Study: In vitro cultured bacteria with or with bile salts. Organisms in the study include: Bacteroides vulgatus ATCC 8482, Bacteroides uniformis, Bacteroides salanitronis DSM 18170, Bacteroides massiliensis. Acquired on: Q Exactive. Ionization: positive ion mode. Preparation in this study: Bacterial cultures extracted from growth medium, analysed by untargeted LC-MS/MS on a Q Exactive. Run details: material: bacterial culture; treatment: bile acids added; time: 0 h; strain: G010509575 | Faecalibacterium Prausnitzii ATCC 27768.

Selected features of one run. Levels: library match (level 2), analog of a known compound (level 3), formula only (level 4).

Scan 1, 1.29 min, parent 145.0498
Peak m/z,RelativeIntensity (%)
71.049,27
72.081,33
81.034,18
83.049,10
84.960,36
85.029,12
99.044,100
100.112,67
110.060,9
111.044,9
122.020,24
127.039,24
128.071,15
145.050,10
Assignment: Ion formula C6H9O4+; adduct and structure open.
Assigned peaks: 145.050 = C6H9O4+ precursor | 127.039 = C6H7O3+ | 99.044 = C5H7O2+ | 85.029 = C4H5O2+ | 83.049 = C5H7O+ | 81.034 = C5H5O+ | 71.049 = C4H7O+

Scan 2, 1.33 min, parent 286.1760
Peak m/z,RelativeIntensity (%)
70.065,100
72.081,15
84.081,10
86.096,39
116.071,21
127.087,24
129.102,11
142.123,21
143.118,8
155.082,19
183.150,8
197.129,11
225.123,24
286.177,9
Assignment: C13H24N3O4+; most likely C13H23N3O4 as [M+H]+. No structure assigned.
Assigned peaks: 286.177 = C13H24N3O4+ precursor | 225.123 = C11H17N2O3+ | 197.129 = C10H17N2O2+ | 183.150 = C10H19N2O+ | 155.082 = C7H11N2O2+ | 143.118 = C7H15N2O+ | 142.123 = C8H16NO+ | 129.102 = C6H13N2O+ | 127.087 = C6H11N2O+ | 116.071 = C5H10NO2+ | 86.096 = C5H12N+ | 84.081 = C5H10N+ | 72.081 = C4H10N+ | 70.065 = C4H8N+

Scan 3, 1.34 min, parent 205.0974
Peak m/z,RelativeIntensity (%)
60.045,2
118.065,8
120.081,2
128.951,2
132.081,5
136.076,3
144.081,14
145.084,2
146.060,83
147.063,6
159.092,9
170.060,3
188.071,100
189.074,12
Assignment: C11H12N2O2, seen as [M+H]+. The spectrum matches Tryptophan, NC(Cc1c[nH]c2ccccc12)C(=O)O (MSI level 2). Ambiguous: O=C(O)CNCc1c[nH]c2ccccc12 fits too.
Assigned peaks: 188.071 = C11H10NO2+ | 170.060 = C11H8NO+ | 159.092 = C10H11N2+ | 146.060 = C9H8NO+ | 144.081 = C10H10N+ | 132.081 = C9H10N+ | 118.065 = C8H8N+

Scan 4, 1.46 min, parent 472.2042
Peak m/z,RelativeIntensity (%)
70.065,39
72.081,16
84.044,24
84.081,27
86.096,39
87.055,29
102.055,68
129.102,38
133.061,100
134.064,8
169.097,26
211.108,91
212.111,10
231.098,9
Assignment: C19H30N5O9+; most likely C19H29N5O9 as [M+H]+. No structure assigned. Class: Carboxylic acids and derivatives.
Assigned peaks: 231.098 = C9H15N2O5+ | 211.108 = C10H15N2O3+ | 169.097 = C8H13N2O2+ | 133.061 = C4H9N2O3+ | 129.102 = C6H13N2O+ | 102.055 = C4H8NO2+ | 87.055 = C3H7N2O+ | 86.096 = C5H12N+ | 84.081 = C5H10N+ | 84.044 = C4H6NO+ | 72.081 = C4H10N+ | 70.065 = C4H8N+

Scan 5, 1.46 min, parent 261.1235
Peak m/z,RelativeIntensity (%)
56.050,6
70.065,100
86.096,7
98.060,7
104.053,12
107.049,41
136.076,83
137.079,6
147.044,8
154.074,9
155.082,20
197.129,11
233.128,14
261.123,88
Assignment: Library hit: cyclo(tyrosyl-prolyl); C14H16N2O3; [M+H]+; c1cc(CC2N=C(O)C3CCCN3C2=O)ccc1O. Belongs to Organic acids and derivatives / Carboxylic acids and derivatives.
Assigned peaks: 261.123 = C14H17N2O3+ precursor | 233.128 = C13H17N2O2+ | 155.082 = C7H11N2O2+ (*C1N=C(O)C2CCCN2C1=O) | 147.044 = C9H7O2+ | 136.076 = C8H10NO+ tyrosine immonium | 107.049 = C7H7O+ hydroxybenzyl | 98.060 = C5H8NO+ | 70.065 = C4H8N+ pyrrolinium (proline/pyrrolidine immonium)

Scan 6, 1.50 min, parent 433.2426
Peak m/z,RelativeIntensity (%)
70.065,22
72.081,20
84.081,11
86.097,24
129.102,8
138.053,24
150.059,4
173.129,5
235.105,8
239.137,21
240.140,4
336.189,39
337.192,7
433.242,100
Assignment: C20H34N4NaO5+; most likely C20H34N4O5 as [M+Na]+. No structure assigned. Class: Polypeptides.
Assigned peaks: 433.242 = C20H34N4NaO5+ precursor | 336.189 = C15H27N3NaO4+ | 239.137 = C10H20N2NaO3+ | 235.105 = C10H16N2NaO3+ | 173.129 = C8H17N2O2+ | 138.053 = C5H9NNaO2+ | 129.102 = C6H13N2O+ | 86.097 = C5H12N+ | 84.081 = C5H10N+ | 72.081 = C4H10N+ | 70.065 = C4H8N+
Possible structures for C20H34N4O5 [M+Na]+ (probability): 0.34 CC(C)C(N)C(=O)NC(C(=O)N1CCCC1C(=O)N1CCCC1C(=O)O)C(C)C | 0.66 not listed

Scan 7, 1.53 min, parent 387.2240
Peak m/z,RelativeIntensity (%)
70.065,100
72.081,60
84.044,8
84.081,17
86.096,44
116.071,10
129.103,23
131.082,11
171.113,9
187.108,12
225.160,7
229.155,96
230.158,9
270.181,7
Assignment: C17H31N4O6+; most likely C17H30N4O6 as [M+H]+. No structure assigned. Class: Polypeptides.
Assigned peaks: 270.181 = C13H24N3O3+ | 229.155 = C11H21N2O3+ | 225.160 = C12H21N2O2+ | 187.108 = C8H15N2O3+ | 171.113 = C8H15N2O2+ | 131.082 = C5H11N2O2+ | 129.103 = C6H13N2O+ | 116.071 = C5H10NO2+ | 86.096 = C5H12N+ | 84.081 = C5H10N+ | 84.044 = C4H6NO+ | 72.081 = C4H10N+ | 70.065 = C4H8N+

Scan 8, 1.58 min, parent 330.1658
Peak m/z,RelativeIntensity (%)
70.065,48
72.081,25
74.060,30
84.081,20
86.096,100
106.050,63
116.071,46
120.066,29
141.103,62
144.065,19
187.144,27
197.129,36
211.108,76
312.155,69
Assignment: C14H24N3O6+; most likely C14H23N3O6 as [M+H]+. No structure assigned.
Assigned peaks: 312.155 = C14H22N3O5+ | 211.108 = C10H15N2O3+ | 197.129 = C10H17N2O2+ | 187.144 = C9H19N2O2+ | 144.065 = C6H10NO3+ | 141.103 = C7H13N2O+ | 120.066 = C4H10NO3+ | 116.071 = C5H10NO2+ | 106.050 = C3H8NO3+ | 86.096 = C5H12N+ | 84.081 = C5H10N+ | 74.060 = C3H8NO+ | 72.081 = C4H10N+ | 70.065 = C4H8N+

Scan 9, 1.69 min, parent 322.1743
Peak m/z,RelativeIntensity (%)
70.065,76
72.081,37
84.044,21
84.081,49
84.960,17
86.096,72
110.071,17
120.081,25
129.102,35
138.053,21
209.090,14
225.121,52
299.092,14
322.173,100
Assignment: C14H25N3NaO4+; most likely C14H25N3O4 as [M+Na]+. No structure assigned.
Assigned peaks: 322.173 = C14H25N3NaO4+ precursor | 225.121 = C9H18N2NaO3+ | 209.090 = C8H14N2NaO3+ | 138.053 = C5H9NNaO2+ | 129.102 = C6H13N2O+ | 120.081 = C8H10N+ | 110.071 = C5H8N3+ | 86.096 = C5H12N+ | 84.081 = C5H10N+ | 84.044 = C4H6NO+ | 72.081 = C4H10N+ | 70.065 = C4H8N+
Possible structures for C14H25N3O4 [M+Na]+ (probability): 0.16 Leu-Ala-Pro, CC(C)CC(N)C(=O)NC(C)C(=O)N1CCCC1C(=O)O | 0.15 Ile-Ala-Pro, CCC(C)C(N)C(=O)NC(C)C(=O)N1CCCC1C(=O)O | 0.69 not listed

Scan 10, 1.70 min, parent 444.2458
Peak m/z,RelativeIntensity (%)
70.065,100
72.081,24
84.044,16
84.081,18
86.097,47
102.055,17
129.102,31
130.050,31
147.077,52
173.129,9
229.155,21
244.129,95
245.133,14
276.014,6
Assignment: C19H34N5O7+; most likely C19H33N5O7 as [M+H]+. No structure assigned.
Assigned peaks: 244.129 = C10H18N3O4+ | 229.155 = C11H21N2O3+ | 173.129 = C8H17N2O2+ | 147.077 = C5H11N2O3+ | 130.050 = C5H8NO3+ | 129.102 = C6H13N2O+ | 102.055 = C4H8NO2+ | 86.097 = C5H12N+ | 84.081 = C5H10N+ | 84.044 = C4H6NO+ | 72.081 = C4H10N+ | 70.065 = C4H8N+

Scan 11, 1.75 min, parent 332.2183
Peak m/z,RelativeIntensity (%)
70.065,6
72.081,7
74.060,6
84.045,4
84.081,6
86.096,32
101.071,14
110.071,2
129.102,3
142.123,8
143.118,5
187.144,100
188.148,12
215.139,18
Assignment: C15H30N3O5+; most likely C15H29N3O5 as [M+H]+. No structure assigned.
Assigned peaks: 215.139 = C10H19N2O3+ | 187.144 = C9H19N2O2+ | 143.118 = C7H15N2O+ | 142.123 = C8H16NO+ | 101.071 = C4H9N2O+ | 86.096 = C5H12N+ | 84.081 = C5H10N+ | 74.060 = C3H8NO+ | 72.081 = C4H10N+ | 70.065 = C4H8N+
Possible structures for C15H29N3O5 [M+H]+ (probability): 0.16 Thr-Leu-Val, CC(C)CC(NC(=O)C(N)C(C)O)C(=O)NC(C(=O)O)C(C)C | 0.11 Thr-Ile-Val, CCC(C)C(NC(=O)C(N)C(C)O)C(=O)NC(C(=O)O)C(C)C | 0.73 not listed

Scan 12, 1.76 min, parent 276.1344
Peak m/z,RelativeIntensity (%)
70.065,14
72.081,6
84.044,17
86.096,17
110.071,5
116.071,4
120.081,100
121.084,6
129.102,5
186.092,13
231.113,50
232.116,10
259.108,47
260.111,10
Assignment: Ion formula C14H18N3O3+; adduct and structure open.
Assigned peaks: 259.108 = C14H15N2O3+ | 231.113 = C13H15N2O2+ | 186.092 = C12H12NO+ | 129.102 = C6H13N2O+ | 120.081 = C8H10N+ | 110.071 = C5H8N3+ | 86.096 = C5H12N+ | 84.044 = C4H6NO+ | 72.081 = C4H10N+ | 70.065 = C4H8N+
Possible structures for C14H17N3O3 [M+H]+ (probability): 0.30 Cyclo(S-Phe-S-Gln), NC(=O)CCC1NC(=O)C(Cc2ccccc2)NC1=O | 0.70 not listed
